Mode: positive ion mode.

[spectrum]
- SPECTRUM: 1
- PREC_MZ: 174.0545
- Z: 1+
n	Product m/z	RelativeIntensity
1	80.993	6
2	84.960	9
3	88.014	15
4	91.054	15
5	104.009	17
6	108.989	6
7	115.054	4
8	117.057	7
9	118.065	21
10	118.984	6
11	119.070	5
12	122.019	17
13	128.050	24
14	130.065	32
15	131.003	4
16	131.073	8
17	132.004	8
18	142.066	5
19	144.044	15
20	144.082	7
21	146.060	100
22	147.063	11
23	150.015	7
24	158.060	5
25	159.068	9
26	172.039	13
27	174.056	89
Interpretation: Ion C10H8NO2+, likely [M+H]+ of C10H7NO2; structure open. Confidence 0.92. RT = 831 s.
Candidates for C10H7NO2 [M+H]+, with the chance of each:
  Quinoline-3-carboxylic acid, O=C(O)c1cnc2ccccc2c1, p=0.26
  4-quinolinecarboxylic acid, O=C(O)c1ccnc2ccccc12, p=0.04
  not listed, p=0.70
Assigned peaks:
  91.054: C7H7+ loss of C3HNO2
  115.054: C9H7+ loss of CHNO2
  118.065: C8H8N+ loss of C2O2
  128.050: C9H6N+ loss of CH2O2
  130.065: C9H8N+ loss of CO2
  144.044: C9H6NO+ loss of CH2O
  146.060: C9H8NO+ loss of CO
  174.056: C10H8NO2+ precursor

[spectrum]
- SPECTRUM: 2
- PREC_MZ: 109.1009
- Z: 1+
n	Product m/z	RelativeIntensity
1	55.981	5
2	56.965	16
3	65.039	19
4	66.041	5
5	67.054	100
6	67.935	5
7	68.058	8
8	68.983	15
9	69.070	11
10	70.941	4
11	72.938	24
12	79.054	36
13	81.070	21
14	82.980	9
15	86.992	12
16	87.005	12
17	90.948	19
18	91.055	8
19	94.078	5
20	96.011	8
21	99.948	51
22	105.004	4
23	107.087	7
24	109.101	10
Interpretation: The ion is C8H13+. Confidence 0.94. RT = 840 s.
Assigned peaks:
  65.039: C5H5+ loss of C3H8
  67.054: C5H7+ loss of C3H6
  69.070: C5H9+ loss of C3H4
  79.054: C6H7+ loss of C2H6
  81.070: C6H9+ loss of C2H4
  109.101: C8H13+ precursor

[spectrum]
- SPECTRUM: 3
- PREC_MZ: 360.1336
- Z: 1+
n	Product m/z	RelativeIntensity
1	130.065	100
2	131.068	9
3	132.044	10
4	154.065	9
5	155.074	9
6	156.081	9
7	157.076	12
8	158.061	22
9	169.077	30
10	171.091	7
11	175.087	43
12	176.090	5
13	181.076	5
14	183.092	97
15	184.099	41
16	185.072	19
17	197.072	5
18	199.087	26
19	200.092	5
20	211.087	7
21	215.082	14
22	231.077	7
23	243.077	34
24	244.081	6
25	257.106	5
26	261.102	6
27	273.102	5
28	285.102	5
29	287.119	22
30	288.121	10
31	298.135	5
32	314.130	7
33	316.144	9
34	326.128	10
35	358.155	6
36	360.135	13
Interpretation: The ion is C21H18N3O3+. Confidence 0.97. RT = 848 s.
Assigned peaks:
  130.065: C9H8N+
  132.044: C8H6NO+
  154.065: C11H8N+
  156.081: C11H10N+
  157.076: C10H9N2+
  158.061: C10H8NO+
  169.077: C11H9N2+
  171.091: C11H11N2+
  175.087: C10H11N2O+
  181.076: C12H9N2+
  183.092: C12H11N2+
  185.072: C11H9N2O+
  199.087: C12H11N2O+
  211.087: C13H11N2O+
  215.082: C12H11N2O2+
  231.077: C12H11N2O3+
  243.077: C13H11N2O3+
  261.102: C17H13N2O+ loss of C4H5NO2
  285.102: C19H13N2O+ loss of C2H5NO2
  287.119: C19H15N2O+ loss of C2H3NO2
  298.135: C20H16N3+ loss of CH2O3
  314.130: C20H16N3O+ loss of CH2O2
  316.144: C20H18N3O+ loss of CO2
  360.135: C21H18N3O3+ precursor

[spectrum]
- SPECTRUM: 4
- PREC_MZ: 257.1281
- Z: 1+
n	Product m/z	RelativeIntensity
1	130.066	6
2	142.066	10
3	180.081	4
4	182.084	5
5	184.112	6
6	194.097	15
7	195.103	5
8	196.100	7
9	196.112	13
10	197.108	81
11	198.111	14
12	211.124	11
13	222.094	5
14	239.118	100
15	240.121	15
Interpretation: The ion is C15H17N2O2+. Confidence 1.00. RT = 849 s.
Assigned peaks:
  130.066: C9H8N+
  142.066: C10H8N+
  180.081: C13H10N+ loss of C2H7NO2
  184.112: C13H14N+ loss of C2H3NO2
  194.097: C14H12N+ loss of CH5NO2
  196.112: C14H14N+ loss of CH3NO2
  197.108: C13H13N2+ loss of C2H4O2
  239.118: C15H15N2O+ loss of H2O

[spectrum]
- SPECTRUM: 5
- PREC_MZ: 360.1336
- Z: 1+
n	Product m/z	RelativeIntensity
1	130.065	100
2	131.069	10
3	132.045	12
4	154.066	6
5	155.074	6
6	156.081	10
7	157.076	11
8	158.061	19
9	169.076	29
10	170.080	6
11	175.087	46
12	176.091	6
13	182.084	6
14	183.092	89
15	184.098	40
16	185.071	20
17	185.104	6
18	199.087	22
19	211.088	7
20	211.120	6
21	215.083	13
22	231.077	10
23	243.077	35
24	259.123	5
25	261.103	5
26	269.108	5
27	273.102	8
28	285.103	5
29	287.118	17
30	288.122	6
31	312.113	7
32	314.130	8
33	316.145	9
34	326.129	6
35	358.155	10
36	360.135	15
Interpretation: Ion C21H18N3O3+, likely [M+H]+ of C21H17N3O3; structure open. Confidence 0.93. RT = 850 s.
Assigned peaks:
  130.065: C9H8N+
  132.045: C8H6NO+
  154.066: C11H8N+
  156.081: C11H10N+
  157.076: C10H9N2+
  158.061: C10H8NO+
  169.076: C11H9N2+
  175.087: C10H11N2O+
  183.092: C12H11N2+
  185.071: C11H9N2O+
  199.087: C12H11N2O+
  211.088: C13H11N2O+
  231.077: C12H11N2O3+
  243.077: C13H11N2O3+
  259.123: C18H15N2+
  261.103: C17H13N2O+ loss of C4H5NO2
  269.108: C19H13N2+ loss of C2H5NO3
  273.102: C18H13N2O+ loss of C3H5NO2
  285.103: C19H13N2O+ loss of C2H5NO2
  287.118: C19H15N2O+ loss of C2H3NO2
  312.113: C20H14N3O+ loss of CH4O2
  314.130: C20H16N3O+ loss of CH2O2
  316.145: C20H18N3O+ loss of CO2
  360.135: C21H18N3O3+ precursor

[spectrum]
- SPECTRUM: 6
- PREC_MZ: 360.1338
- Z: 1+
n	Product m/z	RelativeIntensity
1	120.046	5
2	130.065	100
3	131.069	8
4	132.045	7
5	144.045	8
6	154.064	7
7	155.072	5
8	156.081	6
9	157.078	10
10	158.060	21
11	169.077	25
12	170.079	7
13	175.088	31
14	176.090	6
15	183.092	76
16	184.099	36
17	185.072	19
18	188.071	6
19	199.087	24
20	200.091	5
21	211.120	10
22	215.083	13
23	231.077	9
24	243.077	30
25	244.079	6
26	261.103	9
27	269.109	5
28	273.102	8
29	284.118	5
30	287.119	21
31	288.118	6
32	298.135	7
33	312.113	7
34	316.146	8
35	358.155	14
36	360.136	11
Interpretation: Ion C21H18N3O3+, likely [M+H]+ of C21H17N3O3; structure open. Confidence 0.93. RT = 852 s.
Assigned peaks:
  130.065: C9H8N+
  132.045: C8H6NO+
  144.045: C9H6NO+
  156.081: C11H10N+
  158.060: C10H8NO+
  169.077: C11H9N2+
  183.092: C12H11N2+
  184.099: C12H12N2+•
  185.072: C11H9N2O+
  188.071: C11H10NO2+
  199.087: C12H11N2O+
  215.083: C12H11N2O2+
  231.077: C12H11N2O3+
  243.077: C13H11N2O3+
  261.103: C17H13N2O+ loss of C4H5NO2
  273.102: C18H13N2O+ loss of C3H5NO2
  284.118: C19H14N3+ loss of C2H4O3
  287.119: C19H15N2O+ loss of C2H3NO2
  298.135: C20H16N3+ loss of CH2O3
  312.113: C20H14N3O+ loss of CH4O2
  316.146: C20H18N3O+ loss of CO2
  360.136: C21H18N3O3+ precursor

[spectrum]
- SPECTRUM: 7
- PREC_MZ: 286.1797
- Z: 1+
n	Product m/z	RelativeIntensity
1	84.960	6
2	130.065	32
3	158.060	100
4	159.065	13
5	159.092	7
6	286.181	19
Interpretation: Ion C18H24NO2+, likely [M+H]+ of C18H23NO2; structure open. Confidence 0.90. RT = 857 s.
Assigned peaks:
  130.065: C9H8N+
  158.060: C10H8NO+
  286.181: C18H24NO2+ precursor

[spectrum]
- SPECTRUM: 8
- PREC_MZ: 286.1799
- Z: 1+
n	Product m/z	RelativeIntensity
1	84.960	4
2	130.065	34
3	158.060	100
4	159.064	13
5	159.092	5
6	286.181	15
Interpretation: Ion C18H24NO2+, likely [M+H]+ of C18H23NO2; structure open. Likely class: Indoles and derivatives. Confidence 0.90. RT = 858 s.
Assigned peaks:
  130.065: C9H8N+
  158.060: C10H8NO+
  286.181: C18H24NO2+ precursor

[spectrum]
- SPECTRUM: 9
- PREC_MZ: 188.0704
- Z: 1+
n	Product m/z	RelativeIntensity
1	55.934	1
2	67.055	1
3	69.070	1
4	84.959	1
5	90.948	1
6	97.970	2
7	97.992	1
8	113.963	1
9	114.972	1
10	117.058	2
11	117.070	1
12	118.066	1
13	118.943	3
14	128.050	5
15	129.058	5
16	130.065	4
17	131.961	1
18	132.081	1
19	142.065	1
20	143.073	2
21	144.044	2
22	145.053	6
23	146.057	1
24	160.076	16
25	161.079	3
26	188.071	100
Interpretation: The ion is C11H10NO2+. Confidence 0.99. RT = 866 s.
Assigned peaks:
  67.055: C5H7+
  117.058: C8H7N+•
  117.070: C9H9+ loss of C2HNO2
  128.050: C9H6N+ loss of C2H4O2
  129.058: C9H7N+•
  130.065: C9H8N+ loss of C2H2O2
  132.081: C9H10N+ loss of C2O2
  142.065: C10H8N+ loss of CH2O2
  143.073: C10H9N+•
  144.044: C9H6NO+ loss of C2H4O
  145.053: C9H7NO+•
  160.076: C10H10NO+ loss of CO
  188.071: C11H10NO2+ precursor

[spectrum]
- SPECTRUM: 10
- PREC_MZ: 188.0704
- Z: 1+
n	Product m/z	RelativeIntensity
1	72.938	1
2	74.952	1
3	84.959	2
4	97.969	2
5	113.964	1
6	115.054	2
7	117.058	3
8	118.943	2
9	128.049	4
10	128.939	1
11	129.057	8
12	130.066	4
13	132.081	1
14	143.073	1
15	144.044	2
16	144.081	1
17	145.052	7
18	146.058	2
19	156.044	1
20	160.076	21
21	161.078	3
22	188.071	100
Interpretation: The ion is C11H10NO2+. Confidence 1.00. RT = 869 s.
Assigned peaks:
  115.054: C9H7+ loss of C2H3NO2
  117.058: C8H7N+•
  128.049: C9H6N+ loss of C2H4O2
  129.057: C9H7N+•
  130.066: C9H8N+ loss of C2H2O2
  132.081: C9H10N+ loss of C2O2
  144.081: C10H10N+ loss of CO2
  145.052: C9H7NO+•
  156.044: C10H6NO+ loss of CH4O
  160.076: C10H10NO+ loss of CO
  188.071: C11H10NO2+ precursor

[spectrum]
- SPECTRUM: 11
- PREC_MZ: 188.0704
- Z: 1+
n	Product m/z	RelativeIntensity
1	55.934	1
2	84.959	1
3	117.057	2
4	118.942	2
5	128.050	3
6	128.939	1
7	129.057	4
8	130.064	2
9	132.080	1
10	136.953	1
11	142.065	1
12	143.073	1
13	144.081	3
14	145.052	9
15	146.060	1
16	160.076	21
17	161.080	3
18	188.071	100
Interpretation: The ion is C11H10NO2+. Confidence 1.00. RT = 871 s.
Assigned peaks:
  117.057: C8H7N+•
  128.050: C9H6N+ loss of C2H4O2
  129.057: C9H7N+•
  132.080: C9H10N+ loss of C2O2
  142.065: C10H8N+ loss of CH2O2
  144.081: C10H10N+ loss of CO2
  145.052: C9H7NO+•
  146.060: C9H8NO+ loss of C2H2O
  160.076: C10H10NO+ loss of CO
  188.071: C11H10NO2+ precursor

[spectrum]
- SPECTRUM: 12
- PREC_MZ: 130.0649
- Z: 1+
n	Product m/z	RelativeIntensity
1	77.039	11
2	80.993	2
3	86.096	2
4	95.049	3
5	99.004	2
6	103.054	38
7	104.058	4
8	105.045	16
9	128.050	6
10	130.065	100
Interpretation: The ion is C9H8N+. Confidence 1.00. RT = 880 s.
Assigned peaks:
  77.039: C6H5+ loss of C3H3N
  103.054: C8H7+ loss of HCN
  130.065: C9H8N+ precursor

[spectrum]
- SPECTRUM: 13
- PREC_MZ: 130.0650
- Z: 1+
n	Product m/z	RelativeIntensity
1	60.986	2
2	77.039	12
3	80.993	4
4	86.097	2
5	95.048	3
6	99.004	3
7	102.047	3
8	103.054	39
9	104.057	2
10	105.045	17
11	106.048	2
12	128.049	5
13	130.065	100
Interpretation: The ion is C9H8N+. Confidence 1.00. RT = 883 s.
Assigned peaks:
  77.039: C6H5+ loss of C3H3N
  103.054: C8H7+ loss of HCN
  130.065: C9H8N+ precursor

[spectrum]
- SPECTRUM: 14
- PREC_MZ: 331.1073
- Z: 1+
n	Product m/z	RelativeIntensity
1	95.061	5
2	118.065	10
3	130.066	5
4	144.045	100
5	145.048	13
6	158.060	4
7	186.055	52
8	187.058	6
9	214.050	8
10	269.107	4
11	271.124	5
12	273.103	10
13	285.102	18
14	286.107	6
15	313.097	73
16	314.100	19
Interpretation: Ion C20H15N2O3+, likely [M+H]+ of C20H14N2O3; structure open. Likely class: Indoles and derivatives. Confidence 0.98. RT = 886 s.
Assigned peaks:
  95.061: C5H7N2+
  118.065: C8H8N+
  130.066: C9H8N+
  144.045: C9H6NO+
  158.060: C10H8NO+
  186.055: C11H8NO2+
  214.050: C12H8NO3+
  269.107: C19H13N2+ loss of CH2O3
  273.103: C18H13N2O+ loss of C2H2O2
  285.102: C19H13N2O+ loss of CH2O2
  313.097: C20H13N2O2+ loss of H2O

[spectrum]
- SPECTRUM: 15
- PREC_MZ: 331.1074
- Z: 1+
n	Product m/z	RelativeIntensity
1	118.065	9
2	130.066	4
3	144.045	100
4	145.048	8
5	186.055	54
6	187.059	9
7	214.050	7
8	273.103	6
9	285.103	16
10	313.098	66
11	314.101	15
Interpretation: Ion C20H15N2O3+, likely [M+H]+ of C20H14N2O3; structure open. Likely class: Indoles and derivatives. Confidence 0.98. RT = 887 s.
Assigned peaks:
  118.065: C8H8N+
  130.066: C9H8N+
  144.045: C9H6NO+
  186.055: C11H8NO2+
  214.050: C12H8NO3+
  273.103: C18H13N2O+ loss of C2H2O2
  285.103: C19H13N2O+ loss of CH2O2
  313.098: C20H13N2O2+ loss of H2O

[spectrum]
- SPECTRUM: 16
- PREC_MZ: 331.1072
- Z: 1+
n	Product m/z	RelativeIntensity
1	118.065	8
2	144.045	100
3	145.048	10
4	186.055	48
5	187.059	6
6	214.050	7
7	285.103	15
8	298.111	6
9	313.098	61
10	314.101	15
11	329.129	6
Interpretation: Ion C20H15N2O3+, likely [M+H]+ of C20H14N2O3; structure open. Likely class: Indoles and derivatives. Confidence 0.98. RT = 889 s.
Assigned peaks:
  118.065: C8H8N+
  144.045: C9H6NO+
  186.055: C11H8NO2+
  214.050: C12H8NO3+
  285.103: C19H13N2O+ loss of CH2O2
  313.098: C20H13N2O2+ loss of H2O

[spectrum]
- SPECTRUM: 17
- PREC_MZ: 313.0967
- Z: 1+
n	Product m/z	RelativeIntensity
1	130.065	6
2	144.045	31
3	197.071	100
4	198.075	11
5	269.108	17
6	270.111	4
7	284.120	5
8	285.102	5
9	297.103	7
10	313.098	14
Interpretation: The ion is C20H13N2O2+. Another ion of the same compound would help confirm this. Confidence 0.97. RT = 889 s.
Assigned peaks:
  144.045: C9H6NO+
  197.071: C12H9N2O+
  269.108: C19H13N2+ loss of CO2
  285.102: C19H13N2O+ loss of CO
  313.098: C20H13N2O2+ precursor

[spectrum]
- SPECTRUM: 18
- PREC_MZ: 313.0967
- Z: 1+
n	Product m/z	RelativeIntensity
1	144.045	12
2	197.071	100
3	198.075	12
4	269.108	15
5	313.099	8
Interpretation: The ion is C20H13N2O2+. Another ion of the same compound would help confirm this. Confidence 0.97. RT = 890 s.
Assigned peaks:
  144.045: C9H6NO+
  197.071: C12H9N2O+
  269.108: C19H13N2+ loss of CO2
  313.099: C20H13N2O2+ precursor

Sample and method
Organism or sample type: Pseudomonas putida
Acquired on: maXis
Preparation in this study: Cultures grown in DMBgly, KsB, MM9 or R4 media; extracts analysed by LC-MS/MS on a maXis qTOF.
Medium: DMBgly
Strain: BW11M1
Dataset: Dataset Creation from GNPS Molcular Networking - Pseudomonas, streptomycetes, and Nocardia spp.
Tags: paired omics, Pseudomonas, Nocardia, Streptomycetes
